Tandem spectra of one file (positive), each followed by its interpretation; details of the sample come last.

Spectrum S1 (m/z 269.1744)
81.0705:999[C6H9+] 67.0550:806[C5H7+] 93.0704:763[C7H9+] 149.1324:443[C11H17+] 79.0548:431[C6H7+] 107.0859:398[C8H11+] 57.0343:367[C3H5O+] 269.1746:341[C15H25O4+ precursor] 69.0706:320[C5H9+] 91.0546:233[C7H7+] 121.1012:229[C9H13+] 55.0551:217[C4H7+] 95.0858:216[C7H11+] 83.0861:181[C6H11+] 159.1171:159[C12H15+] 97.0650:134[C6H9O+] 195.1378:115[C12H19O2+ loss of C3H6O2] 111.0811:104[C7H11O+] 135.1172:100[C10H15+] 83.0497:96[C5H7O+] 177.1270:96[C12H17O+ loss of C3H8O3] 117.0703:88[C9H9+]
Assignment: Composition C15H25O4+; not identified further. (p = 1.00). CE 27.5.

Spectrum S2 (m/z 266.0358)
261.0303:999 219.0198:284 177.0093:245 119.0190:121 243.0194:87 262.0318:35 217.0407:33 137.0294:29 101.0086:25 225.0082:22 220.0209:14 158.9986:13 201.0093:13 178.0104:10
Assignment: No confident match or formula. CE 27.5.

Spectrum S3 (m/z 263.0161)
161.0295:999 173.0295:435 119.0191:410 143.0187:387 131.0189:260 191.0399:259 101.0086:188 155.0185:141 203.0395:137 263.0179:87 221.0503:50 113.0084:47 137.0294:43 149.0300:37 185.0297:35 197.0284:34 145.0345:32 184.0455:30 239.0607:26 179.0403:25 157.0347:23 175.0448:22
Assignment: Not annotated. CE 27.5.

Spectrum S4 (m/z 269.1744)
81.0705:999[C6H9+] 67.0550:732[C5H7+] 93.0704:710[C7H9+] 79.0548:490[C6H7+] 149.1325:490[C11H17+] 269.1743:438[C15H25O4+ precursor] 57.0343:382[C3H5O+] 107.0858:358[C8H11+] 69.0706:296[C5H9+] 121.1013:254[C9H13+] 95.0860:247[C7H11+] 91.0548:229[C7H7+] 159.1170:213[C12H15+] 97.0653:201[C6H9O+] 55.0551:175[C4H7+] 83.0861:159[C6H11+] 195.1379:130[C12H19O2+ loss of C3H6O2] 111.0806:100[C7H11O+] 135.1170:98[C10H15+] 177.1273:98[C12H17O+ loss of C3H8O3] 131.0858:95[C10H11+] 105.0702:92[C8H9+]
Assignment: Composition C15H25O4+; not identified further. (p = 1.00). CE 27.5.

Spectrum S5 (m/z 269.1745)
81.0705:999[C6H9+] 67.0550:934[C5H7+] 93.0703:838[C7H9+] 149.1325:634[C11H17+] 107.0858:428[C8H11+] 79.0548:420[C6H7+] 269.1744:408[C15H25O4+ precursor] 57.0343:363[C3H5O+] 69.0706:348[C5H9+] 95.0860:294[C7H11+] 121.1013:277[C9H13+] 83.0861:241[C6H11+] 159.1169:227[C12H15+] 91.0547:214[C7H7+] 97.0652:179[C6H9O+] 55.0550:170[C4H7+] 195.1377:146[C12H19O2+ loss of C3H6O2] 111.0807:131[C7H11O+] 177.1277:117[C12H17O+ loss of C3H8O3] 135.1167:116[C10H15+] 131.0855:112[C10H11+] 83.0497:102[C5H7O+]
Assignment: Composition C15H25O4+; not identified further. (p = 1.00). CE 27.5.

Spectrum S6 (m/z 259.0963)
105.0702:999[C8H9+] 127.0391:961[C6H7O3+] 91.0548:196[C7H7+] 111.0079:99[C5H3O3+] 68.9979:54[C3HO2+] 259.0967:49[C15H15O4+ precursor] 79.0549:36 133.0650:36 175.0753:35 103.0547:18 119.0858:16 131.0858:16 129.0700:14 157.1010:13 81.0343:12 106.0737:12 109.0288:12 81.0705:11 95.0494:11 95.0861:11 97.0651:11 99.0445:11
Assignment: Composition C15H15O4+; not identified further. (p = 1.00). CE 27.5.

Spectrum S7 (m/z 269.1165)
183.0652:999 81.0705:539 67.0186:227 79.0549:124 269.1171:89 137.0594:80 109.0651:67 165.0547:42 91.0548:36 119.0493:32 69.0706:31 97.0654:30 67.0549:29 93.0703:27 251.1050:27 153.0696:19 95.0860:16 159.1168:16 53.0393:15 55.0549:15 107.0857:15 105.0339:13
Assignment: Unassigned. CE 27.5.

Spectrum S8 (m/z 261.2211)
261.2213:999[C18H29O+ precursor] 93.0704:799[C7H9+] 79.0549:539[C6H7+] 107.0859:470[C8H11+] 81.0705:452[C6H9+] 121.1013:409[C9H13+] 67.0550:378[C5H7+] 95.0860:357[C7H11+] 135.1168:355[C10H15+] 243.2107:313[C18H27+ loss of H2O] 91.0547:299[C7H7+] 149.1324:282[C11H17+] 163.1481:191[C12H19+ loss of C6H10O] 105.0702:181[C8H9+] 109.1015:158[C8H13+] 119.0858:153[C9H11+] 145.1011:144[C11H13+] 55.0551:142[C4H7+] 131.0856:134[C10H11+] 69.0706:116[C5H9+] 161.1323:116[C12H17+] 173.1328:115[C13H17+ loss of C5H12O]
Assignment: Composition C18H29O+; not identified further. (p = 1.00). CE 27.5.

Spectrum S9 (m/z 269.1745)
81.0705:999[C6H9+] 67.0550:714[C5H7+] 93.0704:661[C7H9+] 79.0549:440[C6H7+] 149.1325:434[C11H17+] 269.1745:353[C15H25O4+ precursor] 57.0343:348[C3H5O+] 107.0859:347[C8H11+] 69.0706:271[C5H9+] 95.0861:229[C7H11+] 91.0548:224[C7H7+] 121.1013:224[C9H13+] 183.0653:211[C9H11O4+ loss of C6H14] 55.0551:180[C4H7+] 83.0861:180[C6H11+] 159.1169:171[C12H15+] 97.0651:140[C6H9O+] 195.1378:115[C12H19O2+ loss of C3H6O2] 83.0499:99[C5H7O+] 133.1012:95[C10H13+] 135.1168:92[C10H15+] 131.0857:91[C10H11+]
Assignment: Composition C15H25O4+; not identified further. (p = 1.00). CE 27.5.

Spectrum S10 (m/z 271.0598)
271.0599:999[C15H11O5+ precursor] 123.0078:145 103.0546:45[C8H7+] 253.0493:44[C15H9O4+ loss of H2O] 169.0130:36[C7H5O5+] 95.0132:27[C5H3O2+] 141.0182:22[C6H5O4+] 105.0337:20[C7H5O+] 225.0545:18[C14H9O3+ loss of CH2O2] 91.0548:10[C7H7+] 229.0506:10[C13H9O4+ loss of C2H2O] 141.0697:8[C11H9+] 151.0023:7 131.0492:6[C9H7O+] 167.0338:6[C8H7O4+] 68.9978:5 81.0705:5 197.0596:5
Assignment: Composition C15H11O5+; not identified further. (p = 1.00). CE 27.5.

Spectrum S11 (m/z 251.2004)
67.0550:999[C5H7+] 81.0705:956[C6H9+] 95.0860:882[C7H11+] 109.1015:444[C8H13+] 79.0549:319[C6H7+] 93.0704:298[C7H9+] 251.2003:277[C16H27O2+ precursor] 98.9846:260 121.1013:254[C9H13+] 83.0862:186[C6H11+] 107.0859:171[C8H11+] 69.0706:166[C5H9+] 133.1012:162[C10H13+] 55.0551:149[C4H7+] 91.0548:144[C7H7+] 135.1169:143[C10H15+] 123.1170:140[C9H15+] 215.1794:138[C16H23+ loss of 2 H2O] 105.0702:104[C8H9+] 97.0652:93[C6H9O+] 119.0857:92[C9H11+] 233.1899:83[C16H25O+ loss of H2O]
Assignment: Composition C16H27O2+; not identified further. Likely class: Fatty Acyls. (p = 1.00). CE 27.5.

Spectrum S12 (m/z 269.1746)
81.0705:999[C6H9+] 67.0550:781[C5H7+] 93.0704:727[C7H9+] 79.0549:493[C6H7+] 149.1325:476[C11H17+] 107.0858:405[C8H11+] 57.0343:375[C3H5O+] 269.1745:332[C15H25O4+ precursor] 69.0706:304[C5H9+] 95.0860:288[C7H11+] 121.1013:262[C9H13+] 91.0547:232[C7H7+] 159.1171:195[C12H15+] 55.0551:190[C4H7+] 83.0861:180[C6H11+] 97.0653:157[C6H9O+] 195.1380:118[C12H19O2+ loss of C3H6O2] 83.0498:117[C5H7O+] 111.0806:100[C7H11O+] 131.0854:91[C10H11+] 117.0699:88[C9H9+] 135.1169:88[C10H15+]
Assignment: Composition C15H25O4+; not identified further. (p = 1.00). CE 27.5.

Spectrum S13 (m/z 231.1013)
127.0390:999[C6H7O3+] 105.0702:486[C8H9+] 91.0547:292[C7H7+] 185.1325:240 109.0287:195[C6H5O2+] 143.0855:175[C11H11+ loss of C3H4O3] 81.0341:142[C5H5O+] 55.0187:140[C3H3O+] 157.1011:135[C12H13+ loss of C2H2O3] 83.0133:121[C4H3O2+] 231.1020:97[C14H15O3+ precursor] 129.0699:92[C10H9+] 117.0701:84[C9H9+] 167.0853:81[C13H11+ loss of CH2O2 + H2O] 131.0855:80[C10H11+] 145.1013:80[C11H13+ loss of C3H2O3] 159.1169:69[C12H15+ loss of C2O3] 53.0394:68[C4H5+] 142.0776:56 185.0962:55[C13H13O+ loss of CH2O2] 128.0622:54 119.0856:48[C9H11+]
Assignment: Composition C14H15O3+; not identified further. (p = 0.98). CE 27.5.

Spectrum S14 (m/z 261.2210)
261.2214:999[C18H29O+ precursor] 93.0704:741[C7H9+] 79.0549:533[C6H7+] 81.0705:519[C6H9+] 107.0858:489[C8H11+] 67.0550:433[C5H7+] 121.1014:391[C9H13+] 243.2108:365[C18H27+ loss of H2O] 95.0860:364[C7H11+] 135.1169:319[C10H15+] 91.0547:255[C7H7+] 149.1325:245[C11H17+] 105.0702:193[C8H9+] 119.0858:191[C9H11+] 163.1482:191[C12H19+ loss of C6H10O] 161.1324:147[C12H17+] 131.0855:146[C10H11+] 145.1012:140[C11H13+] 109.1015:129[C8H13+] 147.1169:120[C11H15+] 173.1323:115[C13H17+ loss of C5H12O] 133.1012:112[C10H13+]
Assignment: Composition C18H29O+; not identified further. (p = 1.00). CE 27.5.

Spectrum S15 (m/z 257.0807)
257.0808:999[C15H13O4+ precursor] 153.0182:802[C7H5O4+] 131.0492:433[C9H7O+] 197.0597:284[C13H9O2+ loss of C2H4O2] 199.0390:234[C12H7O3+ loss of C3H6O] 103.0547:216[C8H7+] 239.0699:189[C15H11O3+ loss of H2O] 211.0753:179[C14H11O2+ loss of CH2O2] 165.0700:157[C13H9+ loss of C2H4O4] 169.0649:142[C12H9O+ loss of C3H4O3] 215.0699:115[C13H11O3+ loss of C2H2O] 185.0596:107[C12H9O2+ loss of C3H4O2] 141.0699:106[C11H9+] 229.0854:99[C14H13O3+ loss of CO] 187.0751:88[C12H11O2+ loss of C3H2O2] 97.0288:84[C5H5O2+] 183.0799:80[C13H11O+ loss of C2H2O3] 191.0338:76[C10H7O4+ loss of C5H6] 91.0549:75[C7H7+] 69.0343:74[C4H5O+] 147.0443:72[C9H7O2+] 107.0498:71[C7H7O+]
Assignment: Composition C15H13O4+; not identified further. (p = 0.99). CE 27.5.
Structure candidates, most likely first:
  O=C(C=CC1C=CC(O)=CC1)c1c(O)cc(O)cc1O as [M+H-H2O]+ (0.06)
  O=C1CC(C2C=CC(O)=CC2)Oc2cc(O)cc(O)c21 as [M+H-H2O]+ (0.05)
  6,7-dihydroxy-2-phenyl-2,3-dihydrochromen-4-one, O=C1CC(c2ccccc2)Oc2cc(O)c(O)cc21 as [M+H]+ (0.03)
  other (0.86)

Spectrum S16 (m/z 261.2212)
261.2213:999[C18H29O+ precursor] 93.0704:785[C7H9+] 79.0549:667[C6H7+] 81.0705:513[C6H9+] 107.0859:497[C8H11+] 67.0550:438[C5H7+] 121.1014:430[C9H13+] 95.0860:383[C7H11+] 135.1168:362[C10H15+] 243.2107:344[C18H27+ loss of H2O] 91.0547:309[C7H7+] 149.1325:290[C11H17+] 105.0703:208[C8H9+] 163.1482:208[C12H19+ loss of C6H10O] 131.0856:175[C10H11+] 119.0857:163[C9H11+] 109.1015:161[C8H13+] 145.1012:155[C11H13+] 133.1012:140[C10H13+] 161.1326:137[C12H17+] 55.0551:133[C4H7+] 69.0706:128[C5H9+]
Assignment: Composition C18H29O+; not identified further. (p = 1.00). CE 27.5.

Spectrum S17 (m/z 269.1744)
81.0705:999[C6H9+] 67.0550:754[C5H7+] 93.0704:661[C7H9+] 149.1326:478[C11H17+] 79.0549:460[C6H7+] 107.0859:364[C8H11+] 57.0343:317[C3H5O+] 269.1743:307[C15H25O4+ precursor] 91.0547:258[C7H7+] 69.0706:254[C5H9+] 55.0550:224[C4H7+] 121.1015:224[C9H13+] 159.1169:213[C12H15+] 95.0860:202[C7H11+] 105.0339:170[C7H5O+] 97.0653:159[C6H9O+] 191.0701:150 83.0861:133[C6H11+] 83.0498:120[C5H7O+] 183.0652:120[C9H11O4+ loss of C6H14] 135.1169:118[C10H15+] 195.1379:114[C12H19O2+ loss of C3H6O2]
Assignment: Composition C15H25O4+; not identified further. (p = 1.00). CE 27.5.

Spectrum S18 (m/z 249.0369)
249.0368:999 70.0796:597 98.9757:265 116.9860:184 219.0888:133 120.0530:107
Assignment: Not annotated. CE 27.5.

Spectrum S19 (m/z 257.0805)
257.0807:999[C15H13O4+ precursor] 211.0752:267[C14H11O2+ loss of CH2O2] 131.0492:223[C9H7O+] 147.0440:222[C9H7O2+] 97.0288:212[C5H5O2+] 239.0700:194[C15H11O3+ loss of H2O] 165.0699:179[C13H9+ loss of C2H4O4] 175.0389:162[C10H7O3+ loss of C5H6O] 229.0856:160[C14H13O3+ loss of CO] 69.0343:156[C4H5O+] 187.0753:156[C12H11O2+ loss of C3H2O2] 215.0697:149[C13H11O3+ loss of C2H2O] 213.0912:143[C14H13O2+ loss of CO2] 197.0596:124[C13H9O2+ loss of C2H4O2] 153.0181:118[C7H5O4+] 159.0442:118[C10H7O2+ loss of C5H6O2] 83.0497:117[C5H7O+] 183.0805:117[C13H11O+ loss of C2H2O3] 107.0496:109[C7H7O+] 185.0962:105[C13H13O+ loss of C2O3] 121.0285:103[C7H5O2+] 119.0494:94[C8H7O+]
Assignment: Composition C15H13O4+; not identified further. (p = 1.00). CE 27.5.

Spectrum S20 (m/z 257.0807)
257.0807:999[C15H13O4+ precursor] 97.0289:247[C5H5O2+] 211.0753:242[C14H11O2+ loss of CH2O2] 147.0441:238[C9H7O2+] 239.0701:225[C15H11O3+ loss of H2O] 165.0699:223[C13H9+ loss of C2H4O4] 175.0390:199[C10H7O3+ loss of C5H6O] 69.0343:172[C4H5O+] 131.0492:163[C9H7O+] 187.0752:162[C12H11O2+ loss of C3H2O2] 213.0908:162[C14H13O2+ loss of CO2] 215.0702:153[C13H11O3+ loss of C2H2O] 183.0806:149[C13H11O+ loss of C2H2O3] 229.0857:148[C14H13O3+ loss of CO] 197.0594:139[C13H9O2+ loss of C2H4O2] 121.0287:128[C7H5O2+] 107.0495:123[C7H7O+] 159.0442:118[C10H7O2+ loss of C5H6O2] 185.0959:107[C13H13O+ loss of C2O3] 169.0645:105[C12H9O+ loss of C3H4O3] 83.0497:103[C5H7O+] 167.0856:100[C13H11+ loss of C2H2O4]
Assignment: Composition C15H13O4+; not identified further. (p = 1.00). CE 27.5.

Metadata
Source given for the study: Morella rubra
Acquired on: Q Exactive
Study: Reference metabolome of Morella rubra, several tissues, redundant spectra removed
